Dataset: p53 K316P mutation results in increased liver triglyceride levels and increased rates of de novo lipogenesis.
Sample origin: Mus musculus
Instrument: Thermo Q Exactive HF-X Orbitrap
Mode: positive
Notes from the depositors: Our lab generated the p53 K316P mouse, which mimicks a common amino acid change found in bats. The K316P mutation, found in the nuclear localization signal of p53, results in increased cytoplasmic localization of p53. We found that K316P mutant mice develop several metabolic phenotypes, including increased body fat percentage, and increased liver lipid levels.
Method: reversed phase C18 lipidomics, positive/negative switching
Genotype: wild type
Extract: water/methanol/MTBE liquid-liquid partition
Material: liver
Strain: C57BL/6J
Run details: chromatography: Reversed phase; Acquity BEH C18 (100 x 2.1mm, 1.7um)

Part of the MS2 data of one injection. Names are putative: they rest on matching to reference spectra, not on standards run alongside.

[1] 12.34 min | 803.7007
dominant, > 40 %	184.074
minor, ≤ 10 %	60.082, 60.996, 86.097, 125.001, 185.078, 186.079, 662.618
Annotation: Fragment formulas: 184.074 C5H15NO4P+, 86.097 C5H12N+. Fragments are those of a sphingomyelin. Mass fits SM 41:0;O2, C46H95N2O6P, as [M+H]+.

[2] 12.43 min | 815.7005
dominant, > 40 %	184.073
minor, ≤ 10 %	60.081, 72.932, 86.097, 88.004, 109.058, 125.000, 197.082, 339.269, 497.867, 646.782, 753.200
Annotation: Assigned ions: 184.073 C5H15NO4P+, 86.097 C5H12N+. Level 3: SM 42:1;O2 | C47H95N2O6P | [M+H]+.

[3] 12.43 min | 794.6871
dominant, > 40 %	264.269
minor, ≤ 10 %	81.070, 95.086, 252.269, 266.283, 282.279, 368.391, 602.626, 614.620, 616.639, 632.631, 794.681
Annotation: Fragment formulas: 282.279 C18H36NO+, 264.269 C18H34N+, 252.269 C17H34N+. C48H92NO7+; most likely C48H93NO8 as [M+H-H2O]+. No structure assigned.

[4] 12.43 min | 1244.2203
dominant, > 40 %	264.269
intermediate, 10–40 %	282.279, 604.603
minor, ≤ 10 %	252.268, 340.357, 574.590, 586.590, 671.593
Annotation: Peaks explained: 282.279 C18H36NO+, 264.269 C18H34N+. Ion formula C80H159N2O6+; adduct and structure open.

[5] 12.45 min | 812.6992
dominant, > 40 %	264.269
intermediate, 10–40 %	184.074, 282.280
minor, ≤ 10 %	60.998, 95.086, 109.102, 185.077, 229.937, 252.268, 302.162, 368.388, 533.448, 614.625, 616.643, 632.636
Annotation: Peaks explained: 632.636 C42H82NO2+, 282.280 C18H36NO+, 264.269 C18H34N+. Lipid: HexCer 18:1;O2/24:0 (C48H93NO8, [M+H]+).

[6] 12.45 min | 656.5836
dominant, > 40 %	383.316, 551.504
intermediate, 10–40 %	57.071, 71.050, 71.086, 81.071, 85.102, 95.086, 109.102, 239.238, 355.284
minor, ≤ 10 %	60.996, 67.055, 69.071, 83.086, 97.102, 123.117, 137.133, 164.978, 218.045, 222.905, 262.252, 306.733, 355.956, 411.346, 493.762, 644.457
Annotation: Main product ions: 551.504 C35H67O4+, 383.316 C23H43O4+. C39H78NO6+; most likely C39H74O6 as [M+NH4]+. No structure assigned.

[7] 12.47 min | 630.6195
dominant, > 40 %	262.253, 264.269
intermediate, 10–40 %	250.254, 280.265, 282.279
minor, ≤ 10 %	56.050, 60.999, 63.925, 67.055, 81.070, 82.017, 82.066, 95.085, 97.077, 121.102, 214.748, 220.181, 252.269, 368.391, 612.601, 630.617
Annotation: Peaks explained: 282.279 C18H36NO+, 280.265 C18H34NO+, 264.269 C18H34N+, 262.253 C18H32N+, 252.269 C17H34N+, 250.254 C17H32N+. [M+H-H2O]+ of Cer 42:2;O2, C42H81NO3 (rule-based lipid annotation). Sum composition; the individual chains are not resolved.

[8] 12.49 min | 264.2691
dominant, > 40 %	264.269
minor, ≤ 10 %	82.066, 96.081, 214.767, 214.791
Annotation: Peaks explained: 96.081 C6H10N+, 82.066 C5H8N+. Ion formula C18H34N+; adduct and structure open. Possibly formed in the source.

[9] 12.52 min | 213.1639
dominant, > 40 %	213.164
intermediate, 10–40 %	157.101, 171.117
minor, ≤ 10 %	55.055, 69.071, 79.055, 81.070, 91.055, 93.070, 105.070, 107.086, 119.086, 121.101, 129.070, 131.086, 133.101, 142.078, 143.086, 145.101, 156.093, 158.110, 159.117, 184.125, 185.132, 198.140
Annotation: Fragments: 185.132 C14H17+, 171.117 C13H15+, 157.101 C12H13+, 143.086 C11H11+, 119.086 C9H11+, 93.070 C7H9+. Ion formula C16H21+; adduct and structure open.

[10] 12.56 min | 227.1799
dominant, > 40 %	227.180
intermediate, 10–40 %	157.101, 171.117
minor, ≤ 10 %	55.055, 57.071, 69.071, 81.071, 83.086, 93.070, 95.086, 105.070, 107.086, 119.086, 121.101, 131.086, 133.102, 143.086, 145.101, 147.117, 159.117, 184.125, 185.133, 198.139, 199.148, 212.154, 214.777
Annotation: Assigned ions: 185.133 C14H17+, 171.117 C13H15+, 159.117 C12H15+, 157.101 C12H13+, 145.101 C11H13+, 143.086 C11H11+. Ion formula C17H23+; adduct and structure open.

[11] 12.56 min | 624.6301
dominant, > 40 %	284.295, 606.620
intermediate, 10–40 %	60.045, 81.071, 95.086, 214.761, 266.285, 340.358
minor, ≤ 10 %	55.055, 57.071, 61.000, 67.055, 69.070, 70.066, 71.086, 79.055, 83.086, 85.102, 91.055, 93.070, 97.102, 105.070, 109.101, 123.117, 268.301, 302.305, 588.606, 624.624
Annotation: The precursor loses H2O (water) to 606.620. [M+H]+ of C40H81NO3. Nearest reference: Cer 40:0;O2; the fit is partial.

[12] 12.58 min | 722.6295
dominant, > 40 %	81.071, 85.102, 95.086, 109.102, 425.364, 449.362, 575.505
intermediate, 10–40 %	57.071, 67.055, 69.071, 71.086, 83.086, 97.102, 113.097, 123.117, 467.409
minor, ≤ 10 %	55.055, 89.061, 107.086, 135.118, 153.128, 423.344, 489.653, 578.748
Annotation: Assigned ions: 575.505 C37H67O4+, 425.364 C26H49O4+, 95.086 C7H11+. Lipid: TG 41:2 (C44H80O6, [M+NH4]+).

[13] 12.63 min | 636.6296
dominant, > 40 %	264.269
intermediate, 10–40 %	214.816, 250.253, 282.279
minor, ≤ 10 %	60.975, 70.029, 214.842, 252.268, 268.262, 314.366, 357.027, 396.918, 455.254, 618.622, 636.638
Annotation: Level 3: Cer 18:1;O2/23:0 | C41H81NO3 | [M+H]+.

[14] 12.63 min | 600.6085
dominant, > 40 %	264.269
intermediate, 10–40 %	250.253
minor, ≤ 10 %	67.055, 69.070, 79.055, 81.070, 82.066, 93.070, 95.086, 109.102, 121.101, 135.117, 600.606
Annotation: Ion formula C41H78NO+; adduct and structure open. Another ion of the same compound would help confirm this.

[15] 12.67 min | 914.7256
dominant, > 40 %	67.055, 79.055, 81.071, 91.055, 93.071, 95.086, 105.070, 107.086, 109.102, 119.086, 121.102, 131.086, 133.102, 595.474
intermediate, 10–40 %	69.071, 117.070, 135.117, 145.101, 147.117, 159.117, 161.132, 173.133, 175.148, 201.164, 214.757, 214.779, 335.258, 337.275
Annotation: Assigned ions: 81.071 C6H9+, 67.055 C5H7+. triacylglycerol; TG 56:11; C59H92O6; [M+NH4]+.

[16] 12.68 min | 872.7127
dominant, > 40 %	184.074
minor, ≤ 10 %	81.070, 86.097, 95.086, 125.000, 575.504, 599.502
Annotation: Peaks explained: 184.074 C5H15NO4P+, 86.097 C5H12N+. [M+H]+ of PC 42:1, C50H98NO8P (rule-based lipid annotation).

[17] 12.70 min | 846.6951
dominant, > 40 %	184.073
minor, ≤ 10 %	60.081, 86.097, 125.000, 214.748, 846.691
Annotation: Fragments are those of a phosphatidylcholine. Mass fits PC 40:0, C48H96NO8P, as [M+H]+. Only the total of carbons and double bonds is known.

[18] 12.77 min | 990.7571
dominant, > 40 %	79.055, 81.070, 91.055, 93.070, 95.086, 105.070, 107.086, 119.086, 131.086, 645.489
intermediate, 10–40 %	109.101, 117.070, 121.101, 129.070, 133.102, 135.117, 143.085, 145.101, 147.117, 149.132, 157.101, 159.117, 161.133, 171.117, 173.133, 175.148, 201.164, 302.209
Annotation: Assigned ions: 645.489 C43H65O4+, 105.070 C8H9+, 93.070 C7H9+, 91.055 C7H7+, 81.070 C6H9+, 79.055 C6H7+. C65H100NO6+; most likely C65H96O6 as [M+NH4]+. No structure assigned.

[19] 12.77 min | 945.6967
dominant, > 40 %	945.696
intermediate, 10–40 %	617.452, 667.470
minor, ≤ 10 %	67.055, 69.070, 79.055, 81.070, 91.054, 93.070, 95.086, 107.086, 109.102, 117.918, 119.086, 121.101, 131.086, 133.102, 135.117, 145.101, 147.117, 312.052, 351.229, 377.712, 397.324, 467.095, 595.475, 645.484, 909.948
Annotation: Tentative composition C61H94NaO6+.

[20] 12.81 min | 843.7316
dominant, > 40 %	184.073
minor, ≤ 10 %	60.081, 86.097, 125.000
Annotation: Assigned ions: 184.073 C5H15NO4P+, 86.097 C5H12N+. Ion formula C49H100N2O6P+; adduct and structure open. Likely class: Sphingolipids.

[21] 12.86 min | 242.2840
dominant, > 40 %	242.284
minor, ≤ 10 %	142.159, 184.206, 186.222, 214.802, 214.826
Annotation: Ion formula C16H36N+; adduct and structure open. Likely class: Organonitrogen compounds.

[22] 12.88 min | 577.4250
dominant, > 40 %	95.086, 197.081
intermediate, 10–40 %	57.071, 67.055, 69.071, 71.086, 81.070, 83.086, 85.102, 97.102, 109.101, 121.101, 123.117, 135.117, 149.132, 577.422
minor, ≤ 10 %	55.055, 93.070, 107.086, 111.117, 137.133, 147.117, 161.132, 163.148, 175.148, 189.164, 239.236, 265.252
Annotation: Ion formula C38H57O4+; adduct and structure open. Likely class: Prenol lipids.
